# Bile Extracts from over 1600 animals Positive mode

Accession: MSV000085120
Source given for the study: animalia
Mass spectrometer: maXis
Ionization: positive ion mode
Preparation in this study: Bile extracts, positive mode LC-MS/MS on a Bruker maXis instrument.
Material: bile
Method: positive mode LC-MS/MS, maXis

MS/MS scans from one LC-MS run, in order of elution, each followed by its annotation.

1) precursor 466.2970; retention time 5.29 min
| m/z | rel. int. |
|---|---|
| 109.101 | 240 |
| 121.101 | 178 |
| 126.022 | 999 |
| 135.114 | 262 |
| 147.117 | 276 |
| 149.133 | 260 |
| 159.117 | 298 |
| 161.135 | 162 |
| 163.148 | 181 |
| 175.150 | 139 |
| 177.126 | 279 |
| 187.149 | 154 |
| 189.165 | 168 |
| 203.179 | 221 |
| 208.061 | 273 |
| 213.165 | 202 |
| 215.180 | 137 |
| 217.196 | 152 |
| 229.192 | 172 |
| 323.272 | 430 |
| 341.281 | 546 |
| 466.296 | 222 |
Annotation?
Ion formula C26H44NO4S+; adduct and structure open. Estimated probability 1.00.
Peak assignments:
  466.296 = C26H44NO4S+ (precursor)
  341.281 = C24H37O+
  323.272 = C24H35+
  215.180 = C16H23+
  208.061 = C10H10NO4+
  203.179 = C15H23+
  189.165 = C14H21+
  187.149 = C14H19+
  177.126 = C12H17O+
  175.150 = C10H23S+
  163.148 = C12H19+
  161.135 = C9H21S+
  159.117 = C12H15+
  149.133 = C11H17+
  147.117 = C11H15+
  126.022 = C2H8NO3S+
  121.101 = C9H13+
  109.101 = C8H13+

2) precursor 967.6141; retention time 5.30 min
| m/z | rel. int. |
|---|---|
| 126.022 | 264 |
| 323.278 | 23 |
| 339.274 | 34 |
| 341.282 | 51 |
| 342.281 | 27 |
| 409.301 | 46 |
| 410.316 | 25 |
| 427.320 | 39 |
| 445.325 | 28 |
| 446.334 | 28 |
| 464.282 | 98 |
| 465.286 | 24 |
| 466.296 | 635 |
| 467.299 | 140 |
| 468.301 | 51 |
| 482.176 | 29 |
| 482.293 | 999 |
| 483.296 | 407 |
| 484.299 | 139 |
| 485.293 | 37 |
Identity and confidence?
Ion formula C52H91N2O10S2+; adduct and structure open. Likely class: Steroids and steroid derivatives. Estimated probability 0.94.
Peak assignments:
  126.022 = C2H8NO3S+

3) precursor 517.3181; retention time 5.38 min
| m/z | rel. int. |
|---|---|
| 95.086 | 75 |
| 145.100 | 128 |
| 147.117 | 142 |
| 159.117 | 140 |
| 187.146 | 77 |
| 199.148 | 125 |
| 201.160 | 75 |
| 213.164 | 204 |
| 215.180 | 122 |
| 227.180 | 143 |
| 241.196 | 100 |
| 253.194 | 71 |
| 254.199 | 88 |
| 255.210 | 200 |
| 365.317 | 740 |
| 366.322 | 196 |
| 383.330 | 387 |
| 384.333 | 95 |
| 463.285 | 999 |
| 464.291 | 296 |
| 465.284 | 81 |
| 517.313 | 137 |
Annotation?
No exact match. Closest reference: 5beta-Cholestane-3alpha,7alpha,12alpha,26-tetrol, CC(CO)CCCC(C)C1CCC2C3C(O)CC4CC(O)CCC4(C)C3CC(O)C12C ([M+H]+ 437.3625), shifted by +79.9568 (+O3S). Formula C27H48O7S, [M+H]+. The scaffold is a hypothesis.
Peak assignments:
  517.313 = C27H49O7S+ (precursor)
  463.285 = C27H43O4S+ loss of 3 H2O
  383.330 = C24H47OS+
  255.210 = C19H27+
  253.194 = C19H25+
  241.196 = C18H25+
  227.180 = C17H23+
  215.180 = C16H23+
  213.164 = C16H21+
  199.148 = C15H19+
  187.146 = C14H19+
  159.117 = C12H15+
  147.117 = C11H15+
  145.100 = C11H13+
  95.086 = C7H11+

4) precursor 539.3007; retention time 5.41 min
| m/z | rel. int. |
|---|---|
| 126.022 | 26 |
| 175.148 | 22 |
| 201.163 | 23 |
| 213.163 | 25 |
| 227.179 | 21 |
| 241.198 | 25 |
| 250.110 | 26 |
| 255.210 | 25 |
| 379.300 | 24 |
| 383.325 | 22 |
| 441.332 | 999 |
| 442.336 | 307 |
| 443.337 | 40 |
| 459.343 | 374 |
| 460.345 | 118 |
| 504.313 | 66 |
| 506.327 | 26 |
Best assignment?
Likely formula C27H48O7S ([M+Na]+, ion C27H48NaO7S+). Estimated probability 0.97.
Peak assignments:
  459.343 = C27H48NaO4+ loss of SO3
  441.332 = C27H46NaO3+ loss of H2O4S

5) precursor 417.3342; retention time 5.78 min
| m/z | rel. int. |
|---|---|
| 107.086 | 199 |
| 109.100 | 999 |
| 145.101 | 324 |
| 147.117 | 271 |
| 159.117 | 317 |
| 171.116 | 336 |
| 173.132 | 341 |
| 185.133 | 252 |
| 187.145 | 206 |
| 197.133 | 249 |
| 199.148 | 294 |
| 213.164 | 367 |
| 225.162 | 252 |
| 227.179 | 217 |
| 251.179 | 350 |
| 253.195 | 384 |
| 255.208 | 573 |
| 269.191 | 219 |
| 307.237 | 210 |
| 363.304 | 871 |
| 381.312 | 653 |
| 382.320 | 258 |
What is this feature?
Ion formula C27H45O3+; adduct and structure open. Estimated probability 1.00.
Peak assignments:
  381.312 = C27H41O+ loss of 2 H2O
  363.304 = C27H39+ loss of 3 H2O
  255.208 = C19H27+
  227.179 = C17H23+
  225.162 = C17H21+
  213.164 = C16H21+
  199.148 = C15H19+
  197.133 = C15H17+
  185.133 = C14H17+
  173.132 = C13H17+
  171.116 = C13H15+
  159.117 = C12H15+
  147.117 = C11H15+
  145.101 = C11H13+
  109.100 = C8H13+
  107.086 = C8H11+

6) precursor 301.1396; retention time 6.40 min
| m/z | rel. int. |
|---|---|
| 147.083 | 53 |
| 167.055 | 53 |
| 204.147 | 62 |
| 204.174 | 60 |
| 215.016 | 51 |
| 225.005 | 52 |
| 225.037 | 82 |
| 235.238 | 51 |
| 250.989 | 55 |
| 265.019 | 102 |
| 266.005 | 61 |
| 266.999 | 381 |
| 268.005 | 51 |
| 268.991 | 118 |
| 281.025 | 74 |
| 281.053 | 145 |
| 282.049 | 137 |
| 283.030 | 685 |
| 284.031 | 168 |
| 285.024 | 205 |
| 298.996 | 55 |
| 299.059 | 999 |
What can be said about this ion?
No annotation.

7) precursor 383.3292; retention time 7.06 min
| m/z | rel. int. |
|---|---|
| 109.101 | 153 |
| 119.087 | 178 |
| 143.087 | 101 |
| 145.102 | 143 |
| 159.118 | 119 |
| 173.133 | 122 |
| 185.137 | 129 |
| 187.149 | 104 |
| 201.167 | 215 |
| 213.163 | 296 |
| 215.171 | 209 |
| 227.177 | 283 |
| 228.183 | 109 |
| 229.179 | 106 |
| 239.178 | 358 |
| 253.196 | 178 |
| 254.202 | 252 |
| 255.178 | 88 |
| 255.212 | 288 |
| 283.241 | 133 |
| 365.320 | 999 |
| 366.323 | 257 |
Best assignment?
Ion formula C27H43O+; adduct and structure open. Likely class: Steroids and steroid derivatives. Estimated probability 0.98.
Peak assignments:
  365.320 = C27H41+ loss of H2O
  283.241 = C21H31+
  255.212 = C19H27+
  253.196 = C19H25+
  239.178 = C18H23+
  227.177 = C17H23+
  213.163 = C16H21+
  187.149 = C14H19+
  173.133 = C13H17+
  159.118 = C12H15+
  145.102 = C11H13+
  119.087 = C9H11+
  109.101 = C8H13+
Ranked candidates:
  CC(C)=CCCC(C)C1CCC2C3C(O)CC4CC(O)CCC4(C)C3CC(O)C12C as [M+H-2H2O]+ 23%
  CC(C)=CCCC(C)C1CC=C2C3=C(CCC21C)C1(C)CCC(O)CC1CC3 as [M+H]+ 14%
  not listed 63%

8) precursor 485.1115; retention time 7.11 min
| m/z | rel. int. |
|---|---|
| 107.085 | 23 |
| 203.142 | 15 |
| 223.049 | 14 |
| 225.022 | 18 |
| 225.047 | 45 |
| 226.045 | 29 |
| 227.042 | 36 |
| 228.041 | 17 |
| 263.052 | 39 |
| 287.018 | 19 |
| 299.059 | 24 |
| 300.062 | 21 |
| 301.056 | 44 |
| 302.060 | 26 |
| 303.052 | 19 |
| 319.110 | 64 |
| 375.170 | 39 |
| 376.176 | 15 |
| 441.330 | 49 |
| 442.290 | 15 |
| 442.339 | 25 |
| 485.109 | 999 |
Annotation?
Ion formula C23H21F3N2NaO3S+; adduct and structure open. This ion alone may not settle the call. Estimated probability 0.90.
Peak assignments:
  485.109 = C23H21F3N2NaO3S+ (precursor)
  287.018 = C15H8FO3S+

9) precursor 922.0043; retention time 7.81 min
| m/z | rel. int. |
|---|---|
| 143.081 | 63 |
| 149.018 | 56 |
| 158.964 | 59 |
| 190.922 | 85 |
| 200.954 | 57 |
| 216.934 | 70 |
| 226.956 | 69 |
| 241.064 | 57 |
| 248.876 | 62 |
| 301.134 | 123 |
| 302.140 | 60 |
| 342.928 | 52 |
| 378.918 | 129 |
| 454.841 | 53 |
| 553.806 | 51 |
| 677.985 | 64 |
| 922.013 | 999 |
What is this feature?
No confident match or formula.

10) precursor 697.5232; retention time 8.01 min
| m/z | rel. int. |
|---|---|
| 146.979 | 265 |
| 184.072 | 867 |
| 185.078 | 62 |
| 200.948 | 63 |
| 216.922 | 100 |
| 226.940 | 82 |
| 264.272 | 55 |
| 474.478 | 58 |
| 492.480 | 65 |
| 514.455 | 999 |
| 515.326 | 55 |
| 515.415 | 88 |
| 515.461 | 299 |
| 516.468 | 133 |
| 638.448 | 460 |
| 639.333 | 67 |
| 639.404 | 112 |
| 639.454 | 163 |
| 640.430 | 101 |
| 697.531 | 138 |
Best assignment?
Likely formula C37H75N2O6P ([M+Na]+, ion C37H75N2NaO6P+). Estimated probability 0.95.
Peak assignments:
  697.531 = C37H75N2NaO6P+ (precursor)
  638.448 = C34H66NNaO6P+ loss of C3H9N
  515.326 = C24H49N2NaO6P+
  492.480 = C32H62NO2+

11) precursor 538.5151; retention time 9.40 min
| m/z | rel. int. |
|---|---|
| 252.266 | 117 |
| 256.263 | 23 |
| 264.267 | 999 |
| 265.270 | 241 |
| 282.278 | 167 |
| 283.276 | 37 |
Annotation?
Lipid: Cer 18:1;O2/16:0 (C34H67NO3, [M+H]+).
Peak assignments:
  282.278 = C18H36NO+
  264.267 = C18H34N+
  252.266 = C17H34N+

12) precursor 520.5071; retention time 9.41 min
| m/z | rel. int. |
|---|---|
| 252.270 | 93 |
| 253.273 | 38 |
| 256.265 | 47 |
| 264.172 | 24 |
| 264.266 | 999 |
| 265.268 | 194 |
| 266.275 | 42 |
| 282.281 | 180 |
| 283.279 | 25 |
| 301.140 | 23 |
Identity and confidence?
Head-group and chain ions give ceramide: Cer 18:1;O2/16:0, C34H67NO3, [M+H-H2O]+.
Peak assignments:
  282.281 = C18H36NO+
  264.266 = C18H34N+
  256.265 = C16H34NO+
  252.270 = C17H34N+

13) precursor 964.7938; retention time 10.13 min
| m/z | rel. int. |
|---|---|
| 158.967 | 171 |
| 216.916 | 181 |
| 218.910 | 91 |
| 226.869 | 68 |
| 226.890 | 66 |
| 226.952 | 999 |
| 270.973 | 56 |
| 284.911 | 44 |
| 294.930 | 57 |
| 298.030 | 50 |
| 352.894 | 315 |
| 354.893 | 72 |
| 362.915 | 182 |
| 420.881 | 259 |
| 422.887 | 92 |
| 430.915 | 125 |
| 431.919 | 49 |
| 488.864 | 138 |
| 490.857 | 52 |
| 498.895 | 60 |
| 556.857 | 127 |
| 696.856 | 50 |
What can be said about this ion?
No confident match or formula.

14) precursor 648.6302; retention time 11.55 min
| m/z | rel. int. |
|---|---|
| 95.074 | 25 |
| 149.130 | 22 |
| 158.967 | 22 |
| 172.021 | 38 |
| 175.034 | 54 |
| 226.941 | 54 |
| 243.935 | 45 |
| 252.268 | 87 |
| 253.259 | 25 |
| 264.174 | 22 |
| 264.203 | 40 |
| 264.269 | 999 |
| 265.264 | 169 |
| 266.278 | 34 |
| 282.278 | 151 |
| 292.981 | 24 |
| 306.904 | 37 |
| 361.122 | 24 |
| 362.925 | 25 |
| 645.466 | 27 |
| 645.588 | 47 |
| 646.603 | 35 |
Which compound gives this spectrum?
Fragments are those of a ceramide. Mass fits Cer 18:1;O2/24:1, C42H81NO3, as [M+H]+.
Peak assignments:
  282.278 = C18H36NO+
  264.269 = C18H34N+
  252.268 = C17H34N+
